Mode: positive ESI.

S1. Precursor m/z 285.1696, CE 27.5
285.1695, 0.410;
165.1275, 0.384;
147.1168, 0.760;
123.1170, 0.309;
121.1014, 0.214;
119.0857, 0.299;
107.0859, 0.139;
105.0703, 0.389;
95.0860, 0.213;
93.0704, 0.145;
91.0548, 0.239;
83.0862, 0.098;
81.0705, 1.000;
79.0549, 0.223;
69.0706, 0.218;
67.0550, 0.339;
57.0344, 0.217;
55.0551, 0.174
The ion is C15H25O5+. (p = 0.99).
Assigned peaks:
  55.0551: C4H7+
  57.0344: C3H5O+
  67.0550: C5H7+
  69.0706: C5H9+
  79.0549: C6H7+
  81.0705: C6H9+
  83.0862: C6H11+
  91.0548: C7H7+
  93.0704: C7H9+
  95.0860: C7H11+
  105.0703: C8H9+
  107.0859: C8H11+
  119.0857: C9H11+
  121.1014: C9H13+
  123.1170: C9H15+
  147.1168: C11H15+
  165.1275: C11H17O+
  285.1695: precursor

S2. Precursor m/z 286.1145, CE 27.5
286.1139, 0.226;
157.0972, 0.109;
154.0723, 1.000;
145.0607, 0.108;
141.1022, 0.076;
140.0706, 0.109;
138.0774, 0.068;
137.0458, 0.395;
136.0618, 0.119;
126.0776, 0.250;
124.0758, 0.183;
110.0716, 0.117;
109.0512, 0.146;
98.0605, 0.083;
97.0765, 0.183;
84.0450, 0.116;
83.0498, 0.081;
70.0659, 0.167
Ion C10H16N5O5+, likely [M+H]+ of C10H15N5O5; structure open. (p = 0.96).
Ranked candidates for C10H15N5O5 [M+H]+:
  Nc1ncnc(NC2OC(CO)C(O)C2O)c1NC=O, p=0.04
  Nc1ncnc2c1NC(O)N2C1OC(CO)C(O)C1O, p=0.04
  N=C1C2N=CN(C3OC(CO)C(O)C3O)C2N=CN1O, p=0.03
  other, p=0.89
Assigned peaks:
  70.0659: C4H8N+
  83.0498: C5H7O+
  84.0450: C4H6NO+
  97.0765: C5H9N2+
  98.0605: C5H8NO+
  109.0512: C4H5N4+
  110.0716: C5H8N3+
  124.0758: C7H10NO+
  136.0618: C5H6N5+
  137.0458: C5H5N4O+
  138.0774: C5H8N5+
  140.0706: C7H10NO2+
  141.1022: C7H13N2O+
  145.0607: C5H9N2O3+
  154.0723: C5H8N5O+
  157.0972: C7H13N2O2+
  286.1139: precursor

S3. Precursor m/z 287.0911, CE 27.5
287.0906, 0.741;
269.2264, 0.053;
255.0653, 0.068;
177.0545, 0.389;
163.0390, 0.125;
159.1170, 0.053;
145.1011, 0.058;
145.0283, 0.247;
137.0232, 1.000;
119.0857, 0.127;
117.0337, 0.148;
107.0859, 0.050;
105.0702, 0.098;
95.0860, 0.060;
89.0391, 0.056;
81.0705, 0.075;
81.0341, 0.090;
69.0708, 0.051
C16H14O5, [M+H]+: Homobutein or an isomer (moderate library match). COc1cc(C=CC(=O)c2ccc(O)cc2O)ccc1O. Class: Linear 1,3-diarylpropanoids.
Assigned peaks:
  81.0341: C5H5O+
  89.0391: C7H5+
  117.0337: C8H5O+
  137.0232: C7H5O3+
  145.0283: C9H5O2+
  163.0390: C9H7O3+
  177.0545: C10H9O3+
  287.0906: precursor

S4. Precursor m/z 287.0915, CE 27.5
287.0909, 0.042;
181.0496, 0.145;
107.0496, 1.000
Ion C16H15O5+, likely [M+H]+ of C16H14O5; structure open. (p = 0.84).
Assigned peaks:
  107.0496: C7H7O+
  181.0496: C9H9O4+
  287.0909: precursor

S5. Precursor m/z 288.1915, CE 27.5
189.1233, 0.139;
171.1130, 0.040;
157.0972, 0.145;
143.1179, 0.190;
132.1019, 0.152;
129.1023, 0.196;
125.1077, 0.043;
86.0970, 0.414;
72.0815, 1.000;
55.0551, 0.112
Ion C13H26N3O4+, likely [M+H]+ of C13H25N3O4; structure open. Likely class: Polypeptides. (p = 0.98).
Ranked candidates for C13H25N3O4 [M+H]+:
  Val-Gly-Ile, CCC(C)C(NC(=O)CNC(=O)C(N)C(C)C)C(=O)O, p=0.36
  Val-Gly-Leu, CC(C)CC(NC(=O)CNC(=O)C(N)C(C)C)C(=O)O, p=0.09
  other, p=0.55
Assigned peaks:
  55.0551: C4H7+
  72.0815: C4H10N+
  86.0970: C5H12N+
  125.1077: C7H13N2+
  129.1023: C6H13N2O+
  132.1019: C6H14NO2+
  143.1179: C7H15N2O+
  157.0972: C7H13N2O2+
  171.1130: C8H15N2O2+
  189.1233: C8H17N2O3+

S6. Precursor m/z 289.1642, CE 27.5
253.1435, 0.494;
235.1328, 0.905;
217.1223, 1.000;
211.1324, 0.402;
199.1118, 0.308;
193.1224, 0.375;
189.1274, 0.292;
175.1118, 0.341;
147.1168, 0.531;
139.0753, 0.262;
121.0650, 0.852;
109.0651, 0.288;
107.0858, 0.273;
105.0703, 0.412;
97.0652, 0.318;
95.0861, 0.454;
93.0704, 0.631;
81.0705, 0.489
Ion C14H25O6+, likely [M+H]+ of C14H24O6; structure open. (p = 0.98).
Ranked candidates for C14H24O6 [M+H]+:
  3,10-dihydroxy-4,9-dimethyldodec-6-enedioic acid, CC(CC=CCC(C)C(O)CC(=O)O)C(O)CC(=O)O, p=0.30
  other, p=0.70
Assigned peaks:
  81.0705: C6H9+
  93.0704: C7H9+
  95.0861: C7H11+
  97.0652: C6H9O+
  105.0703: C8H9+
  107.0858: C8H11+
  109.0651: C7H9O+
  121.0650: C8H9O+
  139.0753: C8H11O2+
  147.1168: C11H15+
  175.1118: C12H15O+
  189.1274: C13H17O+
  193.1224: C12H17O2+
  199.1118: C14H15O+
  211.1324: C12H19O3+
  217.1223: C14H17O2+
  235.1328: C14H19O3+
  253.1435: C14H21O4+

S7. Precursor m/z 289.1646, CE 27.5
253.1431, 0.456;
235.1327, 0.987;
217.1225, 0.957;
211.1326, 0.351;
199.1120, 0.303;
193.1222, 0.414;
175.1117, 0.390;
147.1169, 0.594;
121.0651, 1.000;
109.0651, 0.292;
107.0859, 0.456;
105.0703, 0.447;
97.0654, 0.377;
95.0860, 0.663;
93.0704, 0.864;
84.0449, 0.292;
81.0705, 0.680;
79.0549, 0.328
Ion C14H25O6+, likely [M+H]+ of C14H24O6; structure open. (p = 0.97).
Ranked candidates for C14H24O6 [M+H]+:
  3,10-dihydroxy-4,9-dimethyldodec-6-enedioic acid, CC(CC=CCC(C)C(O)CC(=O)O)C(O)CC(=O)O, p=0.30
  other, p=0.70
Assigned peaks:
  79.0549: C6H7+
  81.0705: C6H9+
  93.0704: C7H9+
  95.0860: C7H11+
  97.0654: C6H9O+
  105.0703: C8H9+
  107.0859: C8H11+
  109.0651: C7H9O+
  121.0651: C8H9O+
  147.1169: C11H15+
  175.1117: C12H15O+
  193.1222: C12H17O2+
  199.1120: C14H15O+
  211.1326: C12H19O3+
  217.1225: C14H17O2+
  235.1327: C14H19O3+
  253.1431: C14H21O4+

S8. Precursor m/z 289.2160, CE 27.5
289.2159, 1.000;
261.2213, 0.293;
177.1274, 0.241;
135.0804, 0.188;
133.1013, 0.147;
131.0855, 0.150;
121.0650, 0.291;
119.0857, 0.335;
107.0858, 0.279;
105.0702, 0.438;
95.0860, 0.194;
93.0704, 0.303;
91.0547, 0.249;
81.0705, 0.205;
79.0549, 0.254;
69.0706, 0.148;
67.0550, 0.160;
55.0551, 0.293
The ion is C19H29O2+. (p = 1.00).
Assigned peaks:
  55.0551: C4H7+
  67.0550: C5H7+
  69.0706: C5H9+
  79.0549: C6H7+
  81.0705: C6H9+
  91.0547: C7H7+
  93.0704: C7H9+
  95.0860: C7H11+
  105.0702: C8H9+
  107.0858: C8H11+
  119.0857: C9H11+
  121.0650: C8H9O+
  131.0855: C10H11+
  133.1013: C10H13+
  135.0804: C9H11O+
  177.1274: C12H17O+
  261.2213: C18H29O+
  289.2159: precursor

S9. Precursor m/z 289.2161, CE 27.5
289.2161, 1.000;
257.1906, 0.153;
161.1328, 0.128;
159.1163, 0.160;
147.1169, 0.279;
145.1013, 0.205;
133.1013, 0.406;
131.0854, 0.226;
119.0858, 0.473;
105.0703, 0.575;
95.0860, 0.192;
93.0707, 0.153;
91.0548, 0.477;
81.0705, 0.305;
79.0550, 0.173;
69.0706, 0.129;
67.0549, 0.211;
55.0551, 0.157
The ion is C19H29O2+. (p = 1.00).
Assigned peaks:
  55.0551: C4H7+
  67.0549: C5H7+
  69.0706: C5H9+
  79.0550: C6H7+
  81.0705: C6H9+
  91.0548: C7H7+
  93.0707: C7H9+
  95.0860: C7H11+
  105.0703: C8H9+
  119.0858: C9H11+
  131.0854: C10H11+
  133.1013: C10H13+
  145.1013: C11H13+
  147.1169: C11H15+
  159.1163: C12H15+
  161.1328: C12H17+
  257.1906: C18H25O+
  289.2161: precursor

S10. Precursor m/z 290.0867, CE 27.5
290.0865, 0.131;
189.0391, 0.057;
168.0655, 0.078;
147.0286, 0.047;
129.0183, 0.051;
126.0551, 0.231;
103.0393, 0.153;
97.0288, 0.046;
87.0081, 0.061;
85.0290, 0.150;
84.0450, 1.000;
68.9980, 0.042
The ion is C11H16NO8+. (p = 0.98).
Assigned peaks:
  68.9980: C3HO2+
  84.0450: C4H6NO+
  85.0290: C4H5O2+
  87.0081: C3H3O3+
  97.0288: C5H5O2+
  103.0393: C4H7O3+
  126.0551: C6H8NO2+
  129.0183: C5H5O4+
  147.0286: C5H7O5+
  168.0655: C8H10NO3+
  189.0391: C7H9O6+
  290.0865: precursor

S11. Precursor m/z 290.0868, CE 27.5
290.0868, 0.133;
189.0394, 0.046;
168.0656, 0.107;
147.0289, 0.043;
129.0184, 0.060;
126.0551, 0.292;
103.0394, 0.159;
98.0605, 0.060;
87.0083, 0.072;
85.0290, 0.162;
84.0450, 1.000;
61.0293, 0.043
The ion is C11H16NO8+. (p = 0.98).
Assigned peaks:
  61.0293: C2H5O2+
  84.0450: C4H6NO+
  85.0290: C4H5O2+
  87.0083: C3H3O3+
  98.0605: C5H8NO+
  103.0394: C4H7O3+
  126.0551: C6H8NO2+
  129.0184: C5H5O4+
  147.0289: C5H7O5+
  168.0656: C8H10NO3+
  189.0394: C7H9O6+
  290.0868: precursor

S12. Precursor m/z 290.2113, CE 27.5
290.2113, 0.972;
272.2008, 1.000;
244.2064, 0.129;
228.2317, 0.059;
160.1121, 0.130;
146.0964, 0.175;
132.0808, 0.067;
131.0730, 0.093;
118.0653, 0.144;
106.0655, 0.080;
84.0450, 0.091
The ion is C18H28NO2+. (p = 1.00).
Assigned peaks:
  84.0450: C4H6NO+
  106.0655: C7H8N+
  118.0653: C8H8N+
  132.0808: C9H10N+
  146.0964: C10H12N+
  160.1121: C11H14N+
  244.2064: C17H26N+
  272.2008: C18H26NO+
  290.2113: precursor

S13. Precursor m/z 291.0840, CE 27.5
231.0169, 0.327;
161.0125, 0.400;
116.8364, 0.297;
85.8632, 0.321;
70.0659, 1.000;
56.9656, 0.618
No annotation.

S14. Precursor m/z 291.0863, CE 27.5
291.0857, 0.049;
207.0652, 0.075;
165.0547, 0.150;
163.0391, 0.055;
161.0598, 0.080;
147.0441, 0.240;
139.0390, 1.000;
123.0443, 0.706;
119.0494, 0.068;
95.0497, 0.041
C15H14O6, seen as [M+H]+. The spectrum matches epicatechin, Oc1cc(O)c2c(c1)OC(c1ccc(O)c(O)c1)C(O)C2 (MSI level 2). The isomer 3`,4,4`,5,7-Pentahydroxyflavan (Oc1cc(O)c2c(c1)OC(c1ccc(O)c(O)c1)CC2O) fits about as well. Belongs to Flavonoids.
Assigned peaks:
  95.0497: C6H7O+
  119.0494: C8H7O+
  123.0443: C7H7O2+
  139.0390: C7H7O3+
  147.0441: C9H7O2+
  161.0598: C10H9O2+
  163.0391: C9H7O3+
  165.0547: C9H9O3+
  207.0652: C11H11O4+
  291.0857: precursor

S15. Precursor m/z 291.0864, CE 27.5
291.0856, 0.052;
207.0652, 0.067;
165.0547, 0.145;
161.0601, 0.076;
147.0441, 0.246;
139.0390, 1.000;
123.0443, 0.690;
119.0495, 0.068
epicatechin, C15H14O6, [M+H]+, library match (level 2). SMILES Oc1ccc(C2Oc3cc(O)cc(O)c3CC2O)cc1O The spectrum does not separate it from 3`,4,4`,5,7-Pentahydroxyflavan (Oc1cc(O)c2c(c1)OC(c1ccc(O)c(O)c1)CC2O). Class: Phenylpropanoids and polyketides / Flavonoids.
Assigned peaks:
  119.0495: C8H7O+
  123.0443: C7H7O2+
  139.0390: C7H7O3+
  147.0441: C9H7O2+
  161.0601: C10H9O2+
  165.0547: C9H9O3+
  207.0652: C11H11O4+
  291.0856: precursor

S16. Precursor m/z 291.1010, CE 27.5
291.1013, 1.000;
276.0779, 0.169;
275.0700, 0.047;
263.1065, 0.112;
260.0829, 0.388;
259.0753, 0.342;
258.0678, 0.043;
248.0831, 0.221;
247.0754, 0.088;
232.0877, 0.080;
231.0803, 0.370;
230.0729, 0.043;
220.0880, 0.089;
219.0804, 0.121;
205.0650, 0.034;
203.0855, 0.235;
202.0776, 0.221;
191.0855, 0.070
The ion is C19H15O3+. (p = 1.00).
Assigned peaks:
  191.0855: C15H11+
  202.0776: C16H10+•
  203.0855: C16H11+
  205.0650: C15H9O+
  219.0804: C16H11O+
  220.0880: C16H12O+•
  230.0729: C17H10O+•
  231.0803: C17H11O+
  232.0877: C17H12O+•
  247.0754: C17H11O2+
  248.0831: C17H12O2+•
  258.0678: C18H10O2+•
  259.0753: C18H11O2+
  260.0829: C18H12O2+•
  263.1065: C18H15O2+
  275.0700: C18H11O3+
  276.0779: C18H12O3+•
  291.1013: precursor

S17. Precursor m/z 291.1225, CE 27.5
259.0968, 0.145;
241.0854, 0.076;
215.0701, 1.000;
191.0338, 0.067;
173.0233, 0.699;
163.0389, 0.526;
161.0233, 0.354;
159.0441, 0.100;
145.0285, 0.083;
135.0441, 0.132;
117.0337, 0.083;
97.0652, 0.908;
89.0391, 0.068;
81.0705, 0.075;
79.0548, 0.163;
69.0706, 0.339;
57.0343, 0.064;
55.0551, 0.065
The ion is C16H19O5+. (p = 0.97).
Assigned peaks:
  55.0551: C4H7+
  57.0343: C3H5O+
  69.0706: C5H9+
  79.0548: C6H7+
  81.0705: C6H9+
  89.0391: C7H5+
  97.0652: C6H9O+
  117.0337: C8H5O+
  135.0441: C8H7O2+
  145.0285: C9H5O2+
  159.0441: C10H7O2+
  161.0233: C9H5O3+
  163.0389: C9H7O3+
  191.0338: C10H7O4+
  215.0701: C13H11O3+
  241.0854: C15H13O3+
  259.0968: C15H15O4+

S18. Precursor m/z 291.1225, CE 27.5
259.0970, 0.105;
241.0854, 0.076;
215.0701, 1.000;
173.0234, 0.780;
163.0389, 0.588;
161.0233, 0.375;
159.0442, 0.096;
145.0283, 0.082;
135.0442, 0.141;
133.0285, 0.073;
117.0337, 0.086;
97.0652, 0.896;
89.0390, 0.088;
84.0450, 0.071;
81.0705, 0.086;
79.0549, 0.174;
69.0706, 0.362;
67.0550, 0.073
The ion is C16H19O5+. (p = 0.97).
Assigned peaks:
  67.0550: C5H7+
  69.0706: C5H9+
  79.0549: C6H7+
  81.0705: C6H9+
  89.0390: C7H5+
  97.0652: C6H9O+
  117.0337: C8H5O+
  133.0285: C8H5O2+
  135.0442: C8H7O2+
  145.0283: C9H5O2+
  159.0442: C10H7O2+
  161.0233: C9H5O3+
  163.0389: C9H7O3+
  215.0701: C13H11O3+
  241.0854: C15H13O3+
  259.0970: C15H15O4+

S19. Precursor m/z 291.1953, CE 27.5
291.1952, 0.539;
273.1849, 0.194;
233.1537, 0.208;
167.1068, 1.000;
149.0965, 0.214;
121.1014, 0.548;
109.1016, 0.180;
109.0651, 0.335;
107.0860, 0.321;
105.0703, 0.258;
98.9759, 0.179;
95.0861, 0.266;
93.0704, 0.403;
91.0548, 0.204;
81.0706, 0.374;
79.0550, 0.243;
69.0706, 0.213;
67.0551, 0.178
The ion is C18H27O3+. (p = 1.00).
Assigned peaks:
  67.0551: C5H7+
  69.0706: C5H9+
  79.0550: C6H7+
  81.0706: C6H9+
  91.0548: C7H7+
  93.0704: C7H9+
  95.0861: C7H11+
  105.0703: C8H9+
  107.0860: C8H11+
  109.0651: C7H9O+
  109.1016: C8H13+
  121.1014: C9H13+
  149.0965: C10H13O+
  167.1068: C10H15O2+
  233.1537: C15H21O2+
  273.1849: C18H25O2+
  291.1952: precursor

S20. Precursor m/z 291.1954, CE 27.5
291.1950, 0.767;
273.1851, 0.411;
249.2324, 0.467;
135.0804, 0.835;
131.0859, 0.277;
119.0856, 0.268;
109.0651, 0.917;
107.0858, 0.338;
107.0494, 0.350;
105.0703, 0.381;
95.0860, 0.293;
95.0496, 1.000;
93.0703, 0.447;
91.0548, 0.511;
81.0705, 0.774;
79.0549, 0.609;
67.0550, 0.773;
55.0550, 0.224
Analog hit: FA 18:3;O2 | [M+H-H2O]+ | delta -2.0157 | -H2. Ion formula C18H27O3+. The link is tentative.
Assigned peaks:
  55.0550: C4H7+
  67.0550: C5H7+
  79.0549: C6H7+
  81.0705: C6H9+
  91.0548: C7H7+
  93.0703: C7H9+
  95.0496: C6H7O+
  95.0860: C7H11+
  105.0703: C8H9+
  107.0494: C7H7O+
  107.0858: C8H11+
  109.0651: C7H9O+
  119.0856: C9H11+
  131.0859: C10H11+
  135.0804: C9H11O+
  273.1851: C18H25O2+
  291.1950: precursor

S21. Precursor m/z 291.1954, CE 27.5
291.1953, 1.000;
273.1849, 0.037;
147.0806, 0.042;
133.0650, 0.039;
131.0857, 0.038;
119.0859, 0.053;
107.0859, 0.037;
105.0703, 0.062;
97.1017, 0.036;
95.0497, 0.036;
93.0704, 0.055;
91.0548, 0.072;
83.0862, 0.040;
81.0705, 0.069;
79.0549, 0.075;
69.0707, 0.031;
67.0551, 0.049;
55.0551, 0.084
The ion is C18H27O3+. (p = 1.00).
Assigned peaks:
  55.0551: C4H7+
  67.0551: C5H7+
  69.0707: C5H9+
  79.0549: C6H7+
  81.0705: C6H9+
  83.0862: C6H11+
  91.0548: C7H7+
  93.0704: C7H9+
  95.0497: C6H7O+
  97.1017: C7H13+
  105.0703: C8H9+
  107.0859: C8H11+
  119.0859: C9H11+
  131.0857: C10H11+
  133.0650: C9H9O+
  147.0806: C10H11O+
  273.1849: C18H25O2+
  291.1953: precursor

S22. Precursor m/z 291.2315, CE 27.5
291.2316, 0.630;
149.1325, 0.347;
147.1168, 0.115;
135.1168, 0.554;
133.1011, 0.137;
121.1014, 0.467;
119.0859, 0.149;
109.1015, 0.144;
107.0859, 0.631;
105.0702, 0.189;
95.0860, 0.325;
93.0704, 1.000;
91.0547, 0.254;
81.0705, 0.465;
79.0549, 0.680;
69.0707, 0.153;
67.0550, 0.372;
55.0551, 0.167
The ion is C19H31O2+. Likely class: Fatty Acyls. (p = 1.00).
Assigned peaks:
  55.0551: C4H7+
  67.0550: C5H7+
  69.0707: C5H9+
  79.0549: C6H7+
  81.0705: C6H9+
  91.0547: C7H7+
  93.0704: C7H9+
  95.0860: C7H11+
  105.0702: C8H9+
  107.0859: C8H11+
  109.1015: C8H13+
  119.0859: C9H11+
  121.1014: C9H13+
  133.1011: C10H13+
  135.1168: C10H15+
  147.1168: C11H15+
  149.1325: C11H17+
  291.2316: precursor

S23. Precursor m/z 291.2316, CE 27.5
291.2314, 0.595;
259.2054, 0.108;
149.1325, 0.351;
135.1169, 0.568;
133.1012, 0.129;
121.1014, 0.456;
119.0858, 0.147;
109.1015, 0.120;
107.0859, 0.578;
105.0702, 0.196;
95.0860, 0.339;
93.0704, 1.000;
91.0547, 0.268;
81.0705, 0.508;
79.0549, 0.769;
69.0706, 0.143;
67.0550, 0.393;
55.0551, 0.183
The ion is C19H31O2+. Likely class: Fatty Acyls. (p = 1.00).
Assigned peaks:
  55.0551: C4H7+
  67.0550: C5H7+
  69.0706: C5H9+
  79.0549: C6H7+
  81.0705: C6H9+
  91.0547: C7H7+
  93.0704: C7H9+
  95.0860: C7H11+
  105.0702: C8H9+
  107.0859: C8H11+
  109.1015: C8H13+
  119.0858: C9H11+
  121.1014: C9H13+
  133.1012: C10H13+
  135.1169: C10H15+
  149.1325: C11H17+
  259.2054: C18H27O+
  291.2314: precursor

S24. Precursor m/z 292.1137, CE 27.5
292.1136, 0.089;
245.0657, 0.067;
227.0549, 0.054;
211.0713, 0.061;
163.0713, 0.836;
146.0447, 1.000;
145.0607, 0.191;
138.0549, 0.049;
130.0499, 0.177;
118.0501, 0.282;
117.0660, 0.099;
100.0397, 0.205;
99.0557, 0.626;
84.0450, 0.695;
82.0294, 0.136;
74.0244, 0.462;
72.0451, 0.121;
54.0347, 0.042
Ion C10H18N3O7+, likely [M+H]+ of C10H17N3O7; structure open. Likely class: Carboxylic acids and derivatives. (p = 1.00).
Ranked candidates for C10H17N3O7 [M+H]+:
  NC(=O)C(O)CC(NC(=O)CCC(N)C(=O)O)C(=O)O (in silico), p=0.14
  NC(CCC(=O)NC(=O)C(O)CC(N)C(=O)O)C(=O)O (in silico), p=0.03
  other, p=0.83
Assigned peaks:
  54.0347: C3H4N+
  72.0451: C3H6NO+
  74.0244: C2H4NO2+
  82.0294: C4H4NO+
  84.0450: C4H6NO+
  99.0557: C4H7N2O+
  100.0397: C4H6NO2+
  117.0660: C4H9N2O2+
  118.0501: C4H8NO3+
  130.0499: C5H8NO3+
  138.0549: C7H8NO2+
  145.0607: C5H9N2O3+
  146.0447: C5H8NO4+
  163.0713: C5H11N2O4+
  211.0713: C9H11N2O4+
  292.1136: precursor

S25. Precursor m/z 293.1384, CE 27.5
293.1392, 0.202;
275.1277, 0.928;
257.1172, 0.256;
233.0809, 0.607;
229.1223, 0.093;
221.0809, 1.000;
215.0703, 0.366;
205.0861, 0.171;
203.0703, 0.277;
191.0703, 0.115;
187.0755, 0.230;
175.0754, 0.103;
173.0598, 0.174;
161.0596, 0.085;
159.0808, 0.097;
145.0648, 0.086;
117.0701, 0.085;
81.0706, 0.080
Ion C16H21O5+, likely [M+H]+ of C16H20O5; structure open. (p = 0.78).
Assigned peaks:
  81.0706: C6H9+
  117.0701: C9H9+
  145.0648: C10H9O+
  159.0808: C11H11O+
  161.0596: C10H9O2+
  173.0598: C11H9O2+
  175.0754: C11H11O2+
  187.0755: C12H11O2+
  191.0703: C11H11O3+
  203.0703: C12H11O3+
  205.0861: C12H13O3+
  215.0703: C13H11O3+
  221.0809: C12H13O4+
  229.1223: C15H17O2+
  233.0809: C13H13O4+
  257.1172: C16H17O3+
  275.1277: C16H19O4+
  293.1392: precursor

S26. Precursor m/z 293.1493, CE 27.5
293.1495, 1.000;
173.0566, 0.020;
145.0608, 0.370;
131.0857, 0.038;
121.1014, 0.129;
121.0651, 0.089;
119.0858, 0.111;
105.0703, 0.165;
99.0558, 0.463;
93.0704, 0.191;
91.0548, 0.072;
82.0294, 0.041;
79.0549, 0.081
Tentative composition C15H21N2O4+. (p = 0.89).
Assigned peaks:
  79.0549: C6H7+
  82.0294: C4H4NO+
  91.0548: C7H7+
  93.0704: C7H9+
  99.0558: C4H7N2O+
  105.0703: C8H9+
  119.0858: C9H11+
  121.0651: C8H9O+
  121.1014: C9H13+
  131.0857: C10H11+
  145.0608: C5H9N2O3+
  173.0566: C6H9N2O4+
  293.1495: precursor

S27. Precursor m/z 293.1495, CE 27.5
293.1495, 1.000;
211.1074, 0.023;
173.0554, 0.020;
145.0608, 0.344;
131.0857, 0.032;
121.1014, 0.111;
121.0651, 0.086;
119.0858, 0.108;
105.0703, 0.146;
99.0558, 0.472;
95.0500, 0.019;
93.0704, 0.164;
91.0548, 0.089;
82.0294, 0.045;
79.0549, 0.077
Tentative composition C15H21N2O4+. (p = 0.89).
Assigned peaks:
  79.0549: C6H7+
  82.0294: C4H4NO+
  91.0548: C7H7+
  93.0704: C7H9+
  95.0500: C6H7O+
  99.0558: C4H7N2O+
  105.0703: C8H9+
  119.0858: C9H11+
  121.0651: C8H9O+
  121.1014: C9H13+
  131.0857: C10H11+
  145.0608: C5H9N2O3+
  173.0554: C6H9N2O4+
  211.1074: C10H15N2O3+
  293.1495: precursor

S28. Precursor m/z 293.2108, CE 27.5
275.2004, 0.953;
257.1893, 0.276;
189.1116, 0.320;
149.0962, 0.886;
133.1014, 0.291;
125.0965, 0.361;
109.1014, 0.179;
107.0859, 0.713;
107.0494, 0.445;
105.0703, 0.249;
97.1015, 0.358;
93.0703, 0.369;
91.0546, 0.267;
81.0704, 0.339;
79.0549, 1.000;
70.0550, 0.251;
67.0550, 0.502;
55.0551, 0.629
Ion C18H29O3+, likely [M+H]+ of C18H28O3; structure open. (p = 0.75).
Assigned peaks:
  55.0551: C4H7+
  67.0550: C5H7+
  79.0549: C6H7+
  81.0704: C6H9+
  91.0546: C7H7+
  93.0703: C7H9+
  97.1015: C7H13+
  105.0703: C8H9+
  107.0494: C7H7O+
  107.0859: C8H11+
  109.1014: C8H13+
  125.0965: C8H13O+
  133.1014: C10H13+
  149.0962: C10H13O+
  257.1893: C18H25O+
  275.2004: C18H27O2+

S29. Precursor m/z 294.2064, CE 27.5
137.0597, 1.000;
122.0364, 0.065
The ion is C17H28NO3+. Likely class: Phenols. (p = 1.00).
Assigned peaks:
  137.0597: C8H9O2+

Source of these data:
Study organism: Hemerocallis fulva
MS platform: Q Exactive
Data set: Reference metabolome of Hemerocallis fulva, several tissues, redundant spectra removed
